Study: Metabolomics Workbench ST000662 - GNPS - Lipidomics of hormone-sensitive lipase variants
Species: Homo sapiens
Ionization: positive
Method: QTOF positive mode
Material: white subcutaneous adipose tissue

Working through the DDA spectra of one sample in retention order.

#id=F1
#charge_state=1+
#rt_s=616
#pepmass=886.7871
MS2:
263.2379 [3]
563.5054 [5] "C36H67O4+"
573.4897 [7] "C37H65O4+"
575.5056 [4] "C37H67O4+"
587.5046 [60] "C38H67O4+"
589.5201 [83] "C38H69O4+"
591.5355 [18] "C38H71O4+"
599.5046 [45] "C39H67O4+"
601.5207 [48] "C39H69O4+"
603.5347 [6] "C39H71O4+"
613.5197 [8] "C40H69O4+"
615.5368 [5] "C40H71O4+"
627.5356 [4] "C41H71O4+"
851.7479 [5] "C56H99O5+"
868.8510 [17]
869.7609 [34] "C56H101O6+"
880.7429 [3]
886.7875 [100] "precursor"
END
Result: Level 3: TG 53:4 | C56H100O6 | [M+NH4]+.

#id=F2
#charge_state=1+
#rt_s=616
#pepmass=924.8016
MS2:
203.1799 [4] "C15H23+"
265.2537 [4] "C18H33O+"
269.2273 [4] "C20H29+"
287.2380 [8] "C20H31O+"
295.2427 [4] "C22H31+"
313.2554 [16] "C22H33O+"
339.2905 [14] "C21H39O3+"
575.5045 [24] "C37H67O4+"
577.5192 [62] "C37H69O4+"
599.5046 [4]
601.5191 [19] "C39H69O4+"
603.5347 [76] "C39H71O4+"
623.5046 [5] "C41H67O4+"
625.5191 [89] "C41H69O4+"
627.5353 [28] "C41H71O4+"
629.5508 [3]
651.5350 [68] "C43H71O4+"
653.5501 [4] "C43H73O4+"
889.7654 [7] "C59H101O5+"
907.7753 [68] "C59H103O6+"
921.8660 [5]
924.8009 [100] "precursor"
END
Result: [M+NH4]+ of TG 56:6, C59H102O6 (rule-based lipid annotation).

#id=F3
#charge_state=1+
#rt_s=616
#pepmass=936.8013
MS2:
265.2534 [1] "C18H33O+"
311.2384 [2] "C22H31O+"
313.2531 [2] "C22H33O+"
339.2914 [3] "C21H39O3+"
575.5009 [4]
577.5198 [10] "C37H69O4+"
589.5200 [8] "C38H69O4+"
591.5359 [23] "C38H71O4+"
601.5175 [3] "C39H69O4+"
603.5346 [12] "C39H71O4+"
615.5329 [3] "C40H71O4+"
623.5040 [2] "C41H67O4+"
625.5191 [12] "C41H69O4+"
627.5351 [5] "C41H71O4+"
637.5208 [9] "C42H69O4+"
639.5396 [2] "C42H71O4+"
649.5175 [8] "C43H69O4+"
651.5344 [12] "C43H71O4+"
854.7346 [3] "C55H98O6+•"
907.7829 [2] "C59H103O6+"
919.7736 [7] "C60H103O6+"
936.8035 [100] "precursor"
END
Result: Lipid: TG 57:7 (C60H102O6, [M+NH4]+).

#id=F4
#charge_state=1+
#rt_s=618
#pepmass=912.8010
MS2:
262.2531 [2] "C18H32N+"
563.5025 [5] "C36H67O4+"
565.5194 [2] "C36H69O4+"
575.5046 [1] "C37H67O4+"
589.5197 [4] "C38H69O4+"
591.5343 [3] "C38H71O4+"
597.4897 [1] "C39H65O4+"
599.5035 [15] "C39H67O4+"
601.5178 [4] "C39H69O4+"
603.5317 [1]
612.6092 [2] "C42H78NO+"
613.5186 [13] "C40H69O4+"
615.5348 [23] "C40H71O4+"
617.5500 [5] "C40H73O4+"
625.5186 [5] "C41H69O4+"
627.5342 [3] "C41H71O4+"
639.5343 [3] "C42H71O4+"
653.5499 [2] "C43H73O4+"
877.7635 [2] "C58H101O5+"
894.8636 [13]
895.7742 [17] "C58H103O6+"
912.8016 [100] "precursor"
END
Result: [M+NH4]+ of TG 55:5, C58H102O6 (rule-based lipid annotation).

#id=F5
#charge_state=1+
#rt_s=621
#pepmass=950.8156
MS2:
265.2523 [1]
295.2424 [1]
313.2526 [4] "C22H33O+"
339.2895 [3] "C21H39O3+"
577.5195 [4] "C37H69O4+"
601.5183 [7] "C39H69O4+"
603.5352 [30] "C39H71O4+"
623.5023 [1]
625.5167 [1]
627.5351 [1]
629.5507 [6] "C41H73O4+"
631.5690 [1]
649.5190 [9] "C43H69O4+"
651.5349 [30] "C43H71O4+"
653.5507 [12] "C43H73O4+"
677.5515 [3] "C45H73O4+"
915.7762 [2]
933.7918 [21] "C61H105O6+"
947.7883 [1]
950.8167 [100] "precursor"
END
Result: triacylglycerol; TG 58:7; C61H104O6; [M+NH4]+.

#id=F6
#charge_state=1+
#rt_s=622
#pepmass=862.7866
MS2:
265.2536 [6] "C18H33O+"
549.4883 [11] "C35H65O4+"
561.4883 [13] "C36H65O4+"
563.5027 [100] "C36H67O4+"
564.5111 [3]
565.5179 [37] "C36H69O4+"
575.5031 [48] "C37H67O4+"
577.5181 [55] "C37H69O4+"
589.5185 [71] "C38H69O4+"
591.5340 [28] "C38H71O4+"
603.5340 [71] "C39H71O4+"
617.5508 [8] "C40H73O4+"
845.7599 [12] "C54H101O6+"
860.0467 [5]
862.7846 [43] "precursor"
END
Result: Lipid: TG 51:2 (C54H100O6, [M+NH4]+).

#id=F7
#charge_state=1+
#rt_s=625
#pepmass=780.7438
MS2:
262.2546 [6] "C18H32N+"
264.2655 [3]
481.4209 [3]
481.4607 [32] "C31H61O3+"
493.4219 [7]
495.4398 [5] "C31H59O4+"
500.4810 [4]
507.4395 [4]
507.4777 [30] "C33H63O3+"
509.4924 [64] "C33H65O3+"
521.4545 [36]
535.4725 [4]
535.5072 [100] "C35H67O3+"
537.5225 [31] "C35H69O3+"
563.5383 [43] "C37H71O3+"
565.5529 [4]
587.0599 [3]
591.5675 [8]
763.7128 [21]
780.7338 [100]
END
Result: Likely formula C49H94O5 ([M+NH4]+, ion C49H98NO5+). Class: Glycerolipids. (p = 0.97)

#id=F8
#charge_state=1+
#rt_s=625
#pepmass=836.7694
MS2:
523.4719 [8] "C33H63O4+"
535.4720 [12] "C34H63O4+"
537.4879 [90] "C34H65O4+"
549.4880 [32] "C35H65O4+"
551.5037 [17] "C35H67O4+"
563.5032 [100] "C36H67O4+"
565.5189 [11] "C36H69O4+"
577.5190 [73] "C37H69O4+"
579.5337 [3]
591.5352 [28] "C38H71O4+"
819.7394 [4]
836.7690 [60] "precursor"
END
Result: triacylglycerol; TG 49:1; C52H98O6; [M+NH4]+.

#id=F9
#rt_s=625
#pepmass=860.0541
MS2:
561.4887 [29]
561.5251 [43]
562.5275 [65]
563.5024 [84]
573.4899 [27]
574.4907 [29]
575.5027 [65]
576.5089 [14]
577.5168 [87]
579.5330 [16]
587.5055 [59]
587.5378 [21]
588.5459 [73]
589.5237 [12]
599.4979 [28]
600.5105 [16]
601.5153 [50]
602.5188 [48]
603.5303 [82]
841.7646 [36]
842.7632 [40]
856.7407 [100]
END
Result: No confident match or formula.

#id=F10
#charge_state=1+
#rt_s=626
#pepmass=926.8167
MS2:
265.2532 [5] "C18H33O+"
289.2537 [8] "C20H33O+"
297.2591 [6] "C22H33+"
313.2746 [6] "C19H37O3+"
315.2697 [16] "C22H35O+"
339.2909 [11] "C21H39O3+"
575.5038 [4] "C37H67O4+"
577.5190 [68] "C37H69O4+"
579.5251 [4]
599.5039 [26] "C39H67O4+"
601.5197 [33] "C39H69O4+"
603.5344 [62] "C39H71O4+"
605.5496 [8] "C39H73O4+"
625.5201 [29] "C41H69O4+"
627.5342 [100] "C41H71O4+"
629.5500 [55] "C41H73O4+"
631.5663 [14] "C41H75O4+"
653.5502 [67] "C43H73O4+"
891.7811 [16] "C59H103O5+"
909.7906 [83] "C59H105O6+"
923.8762 [7]
926.8163 [80] "precursor"
END
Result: triacylglycerol; TG 56:5; C59H104O6; [M+NH4]+.

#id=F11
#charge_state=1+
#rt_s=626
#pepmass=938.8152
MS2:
313.2542 [3] "C22H33O+"
339.2897 [2] "C21H39O3+"
577.5166 [7]
589.5170 [2]
591.5344 [19] "C38H71O4+"
599.5006 [2]
601.5182 [3] "C39H69O4+"
603.5326 [6]
605.5523 [2] "C39H73O4+"
617.5491 [11] "C40H73O4+"
625.5182 [5] "C41H69O4+"
627.5325 [9]
629.5474 [5]
637.5172 [2] "C42H69O4+"
639.5337 [12] "C42H71O4+"
641.5481 [2]
651.5320 [9]
653.5491 [7] "C43H73O4+"
856.7468 [2]
909.7939 [2] "C59H105O6+"
921.7903 [12] "C60H105O6+"
938.8171 [100] "precursor"
END
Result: Level 3: TG 57:6 | C60H104O6 | [M+NH4]+.

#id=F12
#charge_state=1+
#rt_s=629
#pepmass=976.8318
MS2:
311.2393 [2] "C22H31O+"
337.2795 [1]
339.2850 [1]
577.5129 [1]
603.5313 [2]
627.5323 [1]
629.5536 [3] "C41H73O4+"
631.5646 [21] "C41H75O4+"
647.5132 [1]
649.5085 [2] "C42H67NO4+•"
655.5720 [2]
675.5427 [3] "C41H73NO6+•"
677.5504 [3] "C45H73O4+"
677.6024 [1]
677.6483 [1] "C44H85O4+"
679.5655 [3] "C45H75O4+"
882.7545 [3] "C56H100NO6+"
916.7295 [1]
958.8670 [1]
959.8098 [5] "C63H107O6+"
959.8537 [1]
976.8309 [100] "precursor"
END
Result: Best ion formula, uncertain: C63H110NO6+.

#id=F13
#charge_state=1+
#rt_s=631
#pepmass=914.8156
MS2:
262.2536 [1] "C18H32N+"
264.2682 [2] "C18H34N+"
565.5179 [2] "C36H69O4+"
589.5177 [1] "C38H69O4+"
591.5355 [4] "C38H71O4+"
599.5038 [5] "C39H67O4+"
601.5185 [29] "C39H69O4+"
603.5334 [5] "C39H71O4+"
612.6065 [2]
613.5175 [2] "C40H69O4+"
614.6219 [2] "C42H80NO+"
615.5343 [32] "C40H71O4+"
617.5508 [29] "C40H73O4+"
619.5649 [2] "C40H75O4+"
627.5341 [4] "C41H71O4+"
629.5486 [1]
641.5510 [2] "C42H73O4+"
879.7728 [2]
896.8788 [17]
897.7895 [12] "C58H105O6+"
914.8167 [100] "precursor"
END
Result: [M+NH4]+ of TG 55:4, C58H104O6 (rule-based lipid annotation).

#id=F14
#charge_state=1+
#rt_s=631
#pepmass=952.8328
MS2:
295.2425 [1] "C22H31+"
313.2538 [3] "C22H33O+"
315.2682 [2] "C22H35O+"
339.2893 [2] "C21H39O3+"
341.3043 [1] "C21H41O3+"
577.5164 [2]
603.5346 [14] "C39H71O4+"
605.5500 [22] "C39H73O4+"
625.5176 [3] "C41H69O4+"
631.5659 [6] "C41H75O4+"
651.5342 [21] "C43H71O4+"
653.5507 [30] "C43H73O4+"
655.5652 [4] "C43H75O4+"
679.5685 [2] "C45H75O4+"
917.7955 [2] "C61H105O5+"
935.8059 [24] "C61H107O6+"
949.8062 [1]
952.8312 [100] "precursor"
END
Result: triacylglycerol; TG 58:6; C61H106O6; [M+NH4]+.

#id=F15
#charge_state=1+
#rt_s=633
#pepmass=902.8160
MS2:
263.2370 [8] "C18H31O+"
265.2521 [9] "C18H33O+"
339.2893 [10] "C21H39O3+"
575.5015 [16] "C37H67O4+"
577.5170 [11]
601.5156 [82]
603.5311 [100]
604.0010 [11]
604.1939 [7]
604.3615 [7]
604.5720 [13]
604.7819 [6]
604.8037 [4]
604.9377 [5]
605.1497 [23]
605.3380 [5]
605.5462 [29]
629.5477 [23]
867.7774 [7] "C57H103O5+"
885.7866 [45]
899.9519 [7]
902.8117 [41] "precursor"
END
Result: [M+NH4]+ of TG 54:3, C57H104O6 (rule-based lipid annotation). Only the total of carbons and double bonds is known.

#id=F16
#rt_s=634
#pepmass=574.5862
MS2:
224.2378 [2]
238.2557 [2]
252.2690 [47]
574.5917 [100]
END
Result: No annotation.

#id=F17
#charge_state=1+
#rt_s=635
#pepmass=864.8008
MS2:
265.2532 [4] "C18H33O+"
537.4879 [5] "C34H65O4+"
549.4875 [6] "C35H65O4+"
551.5033 [11] "C35H67O4+"
563.5024 [60] "C36H67O4+"
565.5170 [100]
577.5173 [85] "C37H69O4+"
579.5317 [12]
591.5328 [96] "C38H71O4+"
593.5469 [6]
605.5490 [47] "C39H73O4+"
619.5649 [8] "C40H75O4+"
847.7751 [5] "C54H103O6+"
862.0585 [4]
864.7998 [47] "precursor"
END
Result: Lipid: TG 51:1 (C54H102O6, [M+NH4]+).

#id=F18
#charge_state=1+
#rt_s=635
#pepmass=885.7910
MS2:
265.2529 [1] "C18H33O+"
339.2889 [1] "C21H39O3+"
341.3047 [1] "C21H41O3+"
527.4808 [2] "C36H63O2+"
537.5216 [2]
538.5268 [3]
545.4897 [2]
563.5012 [2]
565.5172 [2] "C36H69O4+"
577.5168 [2]
579.5328 [1] "C37H71O4+"
591.5339 [2] "C38H71O4+"
601.5182 [17] "C39H69O4+"
603.5330 [19] "C39H71O4+"
605.5499 [5] "C39H73O4+"
612.5426 [1]
626.5179 [1]
629.5469 [1]
867.7780 [7] "C57H103O5+"
868.7800 [2]
882.9765 [1]
885.7881 [100] "precursor"
END
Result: Best ion formula, uncertain: C57H105O6+.

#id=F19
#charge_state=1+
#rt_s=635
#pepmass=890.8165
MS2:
265.2530 [6] "C18H33O+"
563.5027 [8] "C36H67O4+"
575.5029 [3]
577.5181 [27] "C37H69O4+"
589.5183 [25] "C38H69O4+"
591.5325 [100]
592.5668 [7] "C38H74NO3+"
593.5447 [17]
603.5323 [83]
605.5465 [13]
617.5490 [29] "C40H73O4+"
631.5649 [6] "C41H75O4+"
873.7892 [11] "C56H105O6+"
887.9888 [4]
890.8147 [43] "precursor"
END
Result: Level 3: TG 53:2 | C56H104O6 | [M+NH4]+.

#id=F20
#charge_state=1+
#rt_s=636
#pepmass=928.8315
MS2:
263.2379 [6] "C18H31O+"
265.2536 [5] "C18H33O+"
289.2539 [5] "C20H33O+"
339.2907 [6] "C21H39O3+"
577.5187 [6] "C37H69O4+"
599.5034 [30] "C39H67O4+"
601.5178 [73] "C39H69O4+"
603.5331 [54] "C39H71O4+"
605.5491 [37] "C39H73O4+"
627.5341 [48] "C41H71O4+"
629.5486 [100] "C41H73O4+"
631.5640 [79] "C41H75O4+"
633.5828 [10] "C41H77O4+"
655.5657 [10] "C43H75O4+"
893.7958 [12] "C59H105O5+"
911.8051 [58] "C59H107O6+"
925.8832 [6]
928.8310 [62] "precursor"
END
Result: [M+NH4]+ of TG 56:4, C59H106O6 (rule-based lipid annotation).

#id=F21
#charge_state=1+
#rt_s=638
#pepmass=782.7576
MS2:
262.2538 [8] "C18H32N+"
264.2692 [11] "C18H34N+"
495.4420 [8]
500.4805 [7]
502.4946 [6]
509.4566 [4]
509.4914 [70] "C33H65O3+"
523.4744 [19]
537.5241 [100] "C35H69O3+"
565.5553 [13] "C37H73O3+"
765.7361 [14] "C49H97O5+"
END
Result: Likely formula C49H96O5 ([M+NH4]+, ion C49H100NO5+). Class: Glycerolipids. (p = 0.97)

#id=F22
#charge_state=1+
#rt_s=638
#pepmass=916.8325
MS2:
265.2532 [6] "C18H33O+"
339.2898 [4]
575.5022 [8] "C37H67O4+"
589.5181 [23] "C38H69O4+"
591.5333 [14] "C38H71O4+"
601.5179 [36] "C39H69O4+"
603.5323 [83]
605.5475 [5]
615.5346 [26] "C40H71O4+"
617.5482 [100]
619.5634 [47]
629.5494 [22] "C41H73O4+"
631.5654 [12] "C41H75O4+"
643.5648 [8] "C42H75O4+"
645.5806 [3]
881.7933 [4]
899.8045 [24] "C58H107O6+"
913.9218 [4]
916.8293 [58] "precursor"
END
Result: Level 3: TG 55:3 | C58H106O6 | [M+NH4]+. Only the total of carbons and double bonds is known.

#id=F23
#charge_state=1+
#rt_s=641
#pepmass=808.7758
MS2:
264.2675 [6]
509.4919 [60] "C33H65O3+"
521.4570 [12]
523.4730 [7] "C33H63O4+"
526.4966 [4]
535.5056 [69]
537.5228 [67] "C35H69O3+"
549.4871 [30]
551.4968 [4]
563.5391 [100] "C37H71O3+"
565.5500 [8]
591.5724 [9] "C39H75O3+"
791.7479 [22] "C51H99O5+"
END
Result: Likely formula C51H98O5 ([M+NH4]+, ion C51H102NO5+). (p = 0.99)

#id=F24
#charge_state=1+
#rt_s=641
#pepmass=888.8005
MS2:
575.5030 [2] "C37H67O4+"
577.5187 [2] "C37H69O4+"
578.5194 [2] "C36H68NO4+"
587.5001 [5]
588.5421 [3]
589.5193 [29] "C38H69O4+"
590.5572 [4]
591.5411 [15]
601.5180 [6] "C39H69O4+"
602.5177 [1]
603.5342 [15] "C39H71O4+"
604.5372 [9]
605.5479 [7]
606.5526 [14]
615.5395 [2] "C40H71O4+"
631.5645 [1]
632.5671 [2]
870.8001 [2]
871.7941 [4]
884.7733 [7]
888.8061 [100] "precursor"
END
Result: Level 3: TG 53:3 | C56H102O6 | [M+NH4]+.

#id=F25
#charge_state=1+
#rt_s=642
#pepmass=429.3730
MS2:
137.0970 [6] "C9H13O+"
149.0968 [12] "C10H13O+"
163.1122 [23] "C11H15O+"
165.0919 [100] "C10H13O2+"
175.1121 [7] "C12H15O+"
177.0917 [14] "C11H13O2+"
187.1123 [4]
189.1278 [4]
191.1071 [15] "C12H15O2+"
201.1276 [5] "C14H17O+"
205.1227 [17] "C13H17O2+"
219.1382 [10] "C14H19O2+"
233.1537 [5] "C15H21O2+"
247.1690 [4]
275.2007 [4]
289.2167 [4] "C19H29O2+"
303.2327 [4] "C20H31O2+"
317.2473 [3]
373.3102 [3]
401.3419 [7] "C27H45O2+"
411.3618 [8] "C29H47O+"
429.3720 [94] "precursor"
END
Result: The ion is C29H49O2+. Class: Prenol lipids. (p = 0.99)
